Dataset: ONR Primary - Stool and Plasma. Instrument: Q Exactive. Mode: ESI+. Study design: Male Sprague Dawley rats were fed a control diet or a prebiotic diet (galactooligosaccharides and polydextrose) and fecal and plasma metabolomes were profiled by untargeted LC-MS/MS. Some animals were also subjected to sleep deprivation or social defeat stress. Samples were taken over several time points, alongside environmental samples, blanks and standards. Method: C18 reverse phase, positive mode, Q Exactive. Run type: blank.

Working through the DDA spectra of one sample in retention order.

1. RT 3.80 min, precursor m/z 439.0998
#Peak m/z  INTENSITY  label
63.0202  3.9
63.0330  3.4
95.0591  3.9
164.0146  4.2
229.0106  79.3  C10H6NaO5+
230.0139  7.8
233.0782  46.9  C11H14NaO4+
354.8011  6.3
369.1597  10.9
370.1642  5.4
376.4417  5.5
439.0996  100.0  C21H20NaO9+ precursor
Annotation?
Ion formula C21H20NaO9+; adduct and structure open. Estimated probability 0.97.
Chance of each structure for C21H20O9 [M+Na]+: Cleomiscosin C, COc1cc(C2Oc3c(OC)cc4ccc(=O)oc4c3OC2CO)cc(OC)c1O, p=0.12; Aleuritin, COc1cc(C2Oc3c(OC)cc4oc(=O)ccc4c3OC2CO)cc(OC)c1O, p=0.05; Clemiscosin D, COc1cc(C2Oc3c(c(OC)cc4ccc(=O)oc34)OC2CO)cc(OC)c1O, p=0.03; something else, p=0.80

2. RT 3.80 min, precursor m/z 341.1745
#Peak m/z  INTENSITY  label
121.0650  10.9  C8H9O+
131.0492  7.5  C9H7O+
133.0649  50.6  C9H9O+
136.0518  8.3
137.0598  93.7  C8H9O2+
145.0647  4.6  C10H9O+
147.0804  20.2  C10H11O+
150.0675  5.7
151.0754  100.0  C9H11O2+
152.0787  5.2
163.0753  25.4  C10H11O2+
165.0910  19.5  C10H13O2+
177.0910  70.6  C11H13O2+
189.0909  7.3  C12H13O2+
203.1067  5.2  C13H15O2+
309.1480  14.8
326.1510  19.1
341.1743  17.1  C21H25O4+ precursor
Which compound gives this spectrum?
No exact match. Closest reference: Secoisolariciresinol, COc1cc(CC(CO)C(CO)Cc2ccc(O)c(OC)c2)ccc1O ([M+H-2H2O]+ 327.1591), shifted by +14.0157 (+CH2). That gives C21H25O4+. The formula is firmer than the structure.

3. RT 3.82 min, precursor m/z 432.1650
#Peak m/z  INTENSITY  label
119.0493  3.6
131.0496  15.3  C9H7O+
137.0595  9.4  C8H9O2+
147.0441  4.1  C9H7O2+
149.0597  5.6  C9H9O2+
150.0671  5.0
162.0672  10.2  C10H10O2+•
179.0345  3.4
181.0490  6.4  C9H9O4+
207.0286  22.0  C10H7O5+
209.0442  8.2  C10H9O5+
221.0442  4.0
221.0825  3.5
233.0432  4.7
263.0549  15.2  C13H11O6+
337.0711  3.1
387.1071  100.0  C20H19O8+
388.1101  8.5
What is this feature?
Ion C22H26NO8+, likely [M+NH4]+ of C22H22O8; structure open. Likely class: Coumarinolignans. Estimated probability 0.97.
Chance of each structure for C22H22O8 [M+NH4]+: CCOc1ccc(C2Oc3c(c(OC)cc4ccc(=O)oc34)OC2CO)cc1OC, p=0.29; CCOc1ccc(C2Oc3c(OC)cc4ccc(=O)oc4c3OC2CO)cc1OC (in silico), p=0.09; something else, p=0.62

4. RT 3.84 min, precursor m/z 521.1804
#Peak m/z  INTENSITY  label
121.0285  58.9  C7H5O2+
137.0600  8.7  C8H9O2+
143.0974  5.3
167.0708  15.3  C9H11O3+
229.0852  16.7
231.1021  11.9  C14H15O3+
277.0851  7.2
290.0945  6.9
291.1013  18.1  C19H15O3+
308.1046  7.2
337.1070  8.4  C20H17O5+
368.1264  23.3  C21H20O6+•
383.1486  100.0  C22H23O6+
384.1541  7.5
Identity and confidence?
Ion formula C29H29O9+; adduct and structure open. Estimated probability 0.93.

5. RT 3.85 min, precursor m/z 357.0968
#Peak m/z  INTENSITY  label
121.0651  6.5  C8H9O+
131.0492  22.3  C9H7O+
132.0571  100.0  C9H8O+•
133.0283  6.8  C8H5O2+
133.0652  25.9  C9H9O+
137.0598  6.5  C8H9O2+
146.0362  12.1  C9H6O2+•
149.0233  6.9  C8H5O3+
151.0390  6.7  C8H7O3+
161.0234  13.8  C9H5O3+
161.0597  69.1  C10H9O2+
162.0675  13.9  C10H10O2+•
179.0337  34.7  C9H7O4+
207.0287  49.1  C10H7O5+
209.0443  17.2  C10H9O5+
327.0862  10.5  C18H15O6+
339.0861  36.4  C19H15O6+
357.0962  35.3  C19H17O7+ precursor
What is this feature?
Ion C19H17O7+, likely [M+H]+ of C19H16O7; structure open. Likely class: Coumarinolignans. Estimated probability 0.99.

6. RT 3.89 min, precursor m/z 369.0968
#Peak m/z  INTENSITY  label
111.0441  8.4  C6H7O2+
130.0416  13.0  C9H6O+•
131.0492  18.2  C9H7O+
133.0648  8.1  C9H9O+
145.0649  13.9  C10H9O+
147.0441  11.5  C9H7O2+
153.0545  27.6  C8H9O3+
161.0598  26.0  C10H9O2+
162.0676  100.0  C10H10O2+•
163.0712  7.0
199.0750  6.5  C13H11O2+
207.0288  10.5  C10H7O5+
251.1076  8.9  C17H15O2+
264.0774  8.6
307.0963  17.2  C19H15O4+
337.0705  58.8  C19H13O6+
339.1220  7.1
369.0951  16.5  C20H17O7+ precursor
What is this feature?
Ion C20H17O7+, likely [M+H]+ of C20H16O7; structure open. Estimated probability 0.75.
Chance of each structure for C20H18O8 [M+H-H2O]+: Cleomiscosin A, COc1cc(C2Oc3c(OC)cc4ccc(=O)oc4c3OC2CO)ccc1O, p=0.17; Cleomiscosin B, COc1cc(C2Oc3c(c(OC)cc4ccc(=O)oc34)OC2CO)ccc1O, p=0.16; something else, p=0.67

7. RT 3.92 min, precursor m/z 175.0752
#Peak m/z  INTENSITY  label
56.9655  2.5
60.0564  5.1
70.0657  8.4
105.0702  5.8  C8H9+
115.0544  12.1  C9H7+
116.0707  4.4
117.0700  4.4  C9H9+
119.0861  7.5  C9H11+
129.0700  4.2  C10H9+
131.0858  2.9  C10H11+
133.1013  4.0
143.0490  5.4  C10H7O+
144.0570  3.9  C10H8O+•
147.0804  6.2  C10H11O+
147.1168  6.9
157.1011  3.3
160.0519  33.7  C10H8O2+•
175.0754  100.0  C11H11O2+ precursor
Annotation?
The ion is best explained as C11H11O2+.

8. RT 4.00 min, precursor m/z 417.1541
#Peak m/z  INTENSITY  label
131.0491  11.0  C9H7O+
132.0571  8.2
133.0647  6.1  C9H9O+
161.0595  21.0  C10H9O2+
163.0756  9.4  C10H11O2+
167.0703  100.0  C9H11O3+
173.0597  17.7  C11H9O2+
177.0545  7.6  C10H9O3+
179.0339  6.4  C9H7O4+
180.0778  6.4
181.0495  57.0  C9H9O4+
191.0702  56.5  C11H11O3+
192.0778  17.4  C11H12O3+•
207.0289  16.1  C10H7O5+
233.0799  9.8
235.0964  6.1  C13H15O4+
367.0804  12.3
387.1437  7.6  C21H23O7+
What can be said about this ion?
Ion formula C22H25O8+; adduct and structure open. Likely class: Furanoid lignans. Estimated probability 1.00.
